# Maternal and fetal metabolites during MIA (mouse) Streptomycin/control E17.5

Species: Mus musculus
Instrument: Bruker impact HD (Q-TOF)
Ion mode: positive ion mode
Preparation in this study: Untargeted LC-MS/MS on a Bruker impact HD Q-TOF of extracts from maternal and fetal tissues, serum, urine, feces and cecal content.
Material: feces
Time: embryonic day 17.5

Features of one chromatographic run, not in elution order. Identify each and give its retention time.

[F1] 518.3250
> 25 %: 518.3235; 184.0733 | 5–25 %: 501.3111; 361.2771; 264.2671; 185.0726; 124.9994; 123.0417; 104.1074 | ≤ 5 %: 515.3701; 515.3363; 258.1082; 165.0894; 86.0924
Lipid: LPC 18:3 (C26H48NO7P, [M+H]+). It comes off at 6.52 min.
Peak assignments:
- 104.1074: C5H14NO+
- 124.9994: C2H6O4P+
- 184.0733: C5H15NO4P+
- 264.2671: C18H34N+
- 518.3235: C26H49NO7P+ precursor

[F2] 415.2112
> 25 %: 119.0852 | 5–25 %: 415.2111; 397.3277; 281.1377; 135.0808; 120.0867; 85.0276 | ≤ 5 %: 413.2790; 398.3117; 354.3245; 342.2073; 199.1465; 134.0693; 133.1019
The ion is C24H31O6+. It comes off at 6.69 min.
Peak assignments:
- 85.0276: C4H5O2+
- 119.0852: C9H11+
- 135.0808: C9H11O+
- 281.1377: C15H21O5+
- 415.2111: C24H31O6+ precursor

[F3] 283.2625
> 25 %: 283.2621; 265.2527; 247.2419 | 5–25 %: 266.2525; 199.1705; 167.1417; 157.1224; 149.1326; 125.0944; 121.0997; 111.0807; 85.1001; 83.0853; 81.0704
The ion is C18H35O2+. It comes off at 8.18 min.
Peak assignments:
- 81.0704: C6H9+
- 83.0853: C6H11+
- 85.1001: C6H13+
- 111.0807: C7H11O+
- 149.1326: C11H17+
- 157.1224: C9H17O2+
- 167.1417: C11H19O+
- 247.2419: C18H31+ loss of 2 H2O
- 265.2527: C18H33O+ loss of H2O
- 283.2621: C18H35O2+ precursor

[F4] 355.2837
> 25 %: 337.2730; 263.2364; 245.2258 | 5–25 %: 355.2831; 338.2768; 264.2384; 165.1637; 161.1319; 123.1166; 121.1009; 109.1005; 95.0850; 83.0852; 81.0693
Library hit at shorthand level: MG 18:2 | C21H38O4 | [M+H]+. It comes off at 8.73 min.
Peak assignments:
- 81.0693: C6H9+
- 83.0852: C6H11+
- 95.0850: C7H11+
- 109.1005: C8H13+
- 121.1009: C9H13+
- 123.1166: C9H15+
- 161.1319: C12H17+
- 165.1637: C12H21+
- 245.2258: C18H29+
- 263.2364: C18H31O+ loss of C3H8O3
- 337.2730: C21H37O3+ loss of H2O
- 355.2831: C21H39O4+ precursor

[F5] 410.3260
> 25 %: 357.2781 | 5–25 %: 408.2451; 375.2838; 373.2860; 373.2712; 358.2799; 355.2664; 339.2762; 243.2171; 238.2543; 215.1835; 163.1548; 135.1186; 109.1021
The ion is C24H44NO4+. Class: Steroids and steroid derivatives. It comes off at 6.47 min.
Peak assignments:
- 357.2781: C24H37O2+ loss of 2 H2O + NH3

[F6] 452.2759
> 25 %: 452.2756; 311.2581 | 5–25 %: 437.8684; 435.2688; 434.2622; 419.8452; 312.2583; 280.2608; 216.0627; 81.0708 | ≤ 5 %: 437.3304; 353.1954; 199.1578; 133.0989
[M+H]+ of LPE 16:1, C21H42NO7P (rule-based lipid annotation). Double-bond position and branching are not determined. It comes off at 6.58 min.
Peak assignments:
- 216.0627: C5H15NO6P+
- 311.2581: C19H35O3+
- 452.2756: C21H43NO7P+ precursor

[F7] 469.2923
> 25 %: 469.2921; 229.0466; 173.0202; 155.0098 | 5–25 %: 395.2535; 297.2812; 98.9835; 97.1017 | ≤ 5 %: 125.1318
Lipid LPG O-16:1 (C22H45O8P, [M+H]+); chains and positions are not fixed. It comes off at 7.88 min.
Peak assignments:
- 97.1017: C7H13+
- 98.9835: H4O4P+
- 155.0098: C3H8O5P+
- 173.0202: C3H10O6P+
- 229.0466: C6H14O7P+
- 395.2535: C19H40O6P+ loss of C3H6O2
- 469.2921: C22H46O8P+ precursor

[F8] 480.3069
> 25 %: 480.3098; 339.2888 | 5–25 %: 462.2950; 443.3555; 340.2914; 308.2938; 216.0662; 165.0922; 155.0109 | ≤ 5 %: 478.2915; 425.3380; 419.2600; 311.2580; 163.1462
LPE 18:1, C23H46NO7P, [M+H]+; lysophosphatidylethanolamine by its class-specific fragments. It comes off at 7.39 min.
Peak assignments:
- 155.0109: C3H8O5P+
- 308.2938: C20H38NO+
- 311.2580: C19H35O3+
- 339.2888: C21H39O3+
- 462.2950: C23H45NO6P+ loss of H2O
- 480.3098: C23H47NO7P+ precursor

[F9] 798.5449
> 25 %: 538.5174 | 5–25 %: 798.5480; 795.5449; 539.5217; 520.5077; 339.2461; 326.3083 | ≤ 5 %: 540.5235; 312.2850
Ion C40H81NO12P+, likely [M+H]+ of C40H80NO12P; structure open. It comes off at 8.66 min.
Peak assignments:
- 520.5077: C34H66NO2+
- 538.5174: C34H68NO3+
- 798.5480: C40H81NO12P+ precursor

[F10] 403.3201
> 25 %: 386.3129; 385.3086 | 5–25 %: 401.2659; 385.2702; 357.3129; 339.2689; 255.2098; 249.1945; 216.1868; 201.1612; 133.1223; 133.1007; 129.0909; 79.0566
The ion is C26H43O3+. It comes off at 8.34 min.
Peak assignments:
- 129.0909: C7H13O2+
- 133.1007: C10H13+
- 133.1223: C7H17O2+
- 216.1868: C16H24+•
- 255.2098: C19H27+
- 357.3129: C25H41O+ loss of CH2O2
- 385.3086: C26H41O2+ loss of H2O

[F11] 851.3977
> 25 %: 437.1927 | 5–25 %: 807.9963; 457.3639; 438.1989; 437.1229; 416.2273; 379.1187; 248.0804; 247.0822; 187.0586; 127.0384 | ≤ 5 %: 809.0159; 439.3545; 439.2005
The ion is C48H60NaO12+. It comes off at 6.16 min.
Peak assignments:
- 127.0384: C6H7O3+
- 187.0586: C8H11O5+
- 379.1187: C13H24NaO11+
- 437.1229: C24H21O8+
- 437.1927: C24H30NaO6+
- 457.3639: C28H50NaO3+

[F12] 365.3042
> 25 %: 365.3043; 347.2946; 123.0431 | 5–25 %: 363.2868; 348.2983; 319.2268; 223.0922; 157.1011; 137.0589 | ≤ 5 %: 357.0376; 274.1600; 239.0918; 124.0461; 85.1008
Ion C23H41O3+, likely [M+H]+ of C23H40O3; structure open. It comes off at 8.48 min.
Chance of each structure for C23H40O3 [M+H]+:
- 5-[(2R)-2-hydroxyheptadecyl]benzene-1,3-diol, CCCCCCCCCCCCCCCC(O)Cc1cc(O)cc(O)c1: 0.04
- Hansfordiol A, CC(O)CCCCCCCCCCCCCCCc1cc(O)cc(O)c1: 0.03
- Hansfordiol C, CCC(O)CCCCCCCCCCCCCCc1cc(O)cc(O)c1: 0.03
- something else: 0.90
Peak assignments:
- 123.0431: C7H7O2+
- 137.0589: C8H9O2+
- 157.1011: C12H13+
- 347.2946: C23H39O2+ loss of H2O
- 365.3043: C23H41O3+ precursor

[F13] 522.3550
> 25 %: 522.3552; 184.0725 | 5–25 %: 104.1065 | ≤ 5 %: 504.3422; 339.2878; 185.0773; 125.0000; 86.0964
Level 3: LPC 18:1 | C26H52NO7P | [M+H]+. It comes off at 7.48 min.
Peak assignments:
- 104.1065: C5H14NO+
- 125.0000: C2H6O4P+
- 184.0725: C5H15NO4P+
- 339.2878: C21H39O3+
- 504.3422: C26H51NO6P+ loss of H2O
- 522.3552: C26H53NO7P+ precursor

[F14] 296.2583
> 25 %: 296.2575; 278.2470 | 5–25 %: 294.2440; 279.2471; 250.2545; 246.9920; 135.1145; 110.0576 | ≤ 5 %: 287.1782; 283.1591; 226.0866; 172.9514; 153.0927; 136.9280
The ion is C18H34NO2+. It comes off at 7.79 min.
Peak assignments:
- 278.2470: C18H32NO+ loss of H2O
- 296.2575: C18H34NO2+ precursor

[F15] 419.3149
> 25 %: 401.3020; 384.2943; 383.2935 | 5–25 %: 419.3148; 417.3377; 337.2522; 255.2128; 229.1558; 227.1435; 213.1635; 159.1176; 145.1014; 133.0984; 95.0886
The ion is C26H43O4+. It comes off at 6.80 min.
Peak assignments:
- 145.1014: C11H13+
- 213.1635: C16H21+
- 337.2522: C24H33O+ loss of C2H10O3
- 383.2935: C26H39O2+ loss of 2 H2O
- 419.3148: C26H43O4+ precursor

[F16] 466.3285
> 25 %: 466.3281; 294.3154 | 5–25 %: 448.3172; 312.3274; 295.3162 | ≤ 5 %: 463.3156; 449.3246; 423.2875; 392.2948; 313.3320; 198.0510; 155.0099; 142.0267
Ion C23H49NO6P+, likely [M+H]+ of C23H48NO6P; structure open. Class: Glycerophospholipids. It comes off at 8.38 min.
Chance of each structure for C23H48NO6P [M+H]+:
- CCCCCCCCC=CCCCCCCCCNCCOP(=O)(O)OCC(O)CO (in silico): 0.09
- something else: 0.91
Peak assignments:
- 142.0267: C2H9NO4P+
- 155.0099: C3H8O5P+
- 294.3154: C20H40N+
- 448.3172: C23H47NO5P+ loss of H2O
- 466.3281: C23H49NO6P+ precursor

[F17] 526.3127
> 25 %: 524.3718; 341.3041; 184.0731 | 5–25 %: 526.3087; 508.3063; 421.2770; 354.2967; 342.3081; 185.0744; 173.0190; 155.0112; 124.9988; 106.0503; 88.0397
Lipid LPS 18:0 (C24H48NO9P, [M+H]+); chains and positions are not fixed. It comes off at 8.02 min.
Peak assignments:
- 88.0397: C3H6NO2+
- 106.0503: C3H8NO3+
- 124.9988: C2H6O4P+
- 184.0731: C5H15NO4P+
- 341.3041: C21H41O3+
- 526.3087: C24H49NO9P+ precursor

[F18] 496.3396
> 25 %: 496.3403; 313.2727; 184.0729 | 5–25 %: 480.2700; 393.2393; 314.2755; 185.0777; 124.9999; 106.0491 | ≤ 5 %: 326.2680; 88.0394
The ion is C24H51NO7P+. Class: Glycerophospholipids. It comes off at 7.10 min.
Peak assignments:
- 106.0491: C3H8NO3+
- 124.9999: C2H6O4P+
- 184.0729: C5H15NO4P+
- 313.2727: C19H37O3+
- 393.2393: C19H38O6P+
- 496.3403: C24H51NO7P+ precursor

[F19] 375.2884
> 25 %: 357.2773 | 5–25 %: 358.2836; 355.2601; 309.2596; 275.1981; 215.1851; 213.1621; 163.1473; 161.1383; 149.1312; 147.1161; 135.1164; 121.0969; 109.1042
The ion is C24H39O3+. Class: Steroids and steroid derivatives. It comes off at 6.34 min.
Peak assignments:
- 135.1164: C10H15+
- 147.1161: C11H15+
- 149.1312: C11H17+
- 163.1473: C12H19+
- 357.2773: C24H37O2+ loss of H2O

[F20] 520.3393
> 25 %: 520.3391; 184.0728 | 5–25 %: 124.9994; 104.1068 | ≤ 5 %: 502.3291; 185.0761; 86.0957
Level 3: LPC 18:2 | C26H50NO7P | [M+H]+. It comes off at 6.99 min.
Peak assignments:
- 104.1068: C5H14NO+
- 124.9994: C2H6O4P+
- 184.0728: C5H15NO4P+
- 502.3291: C26H49NO6P+ loss of H2O
- 520.3391: C26H51NO7P+ precursor
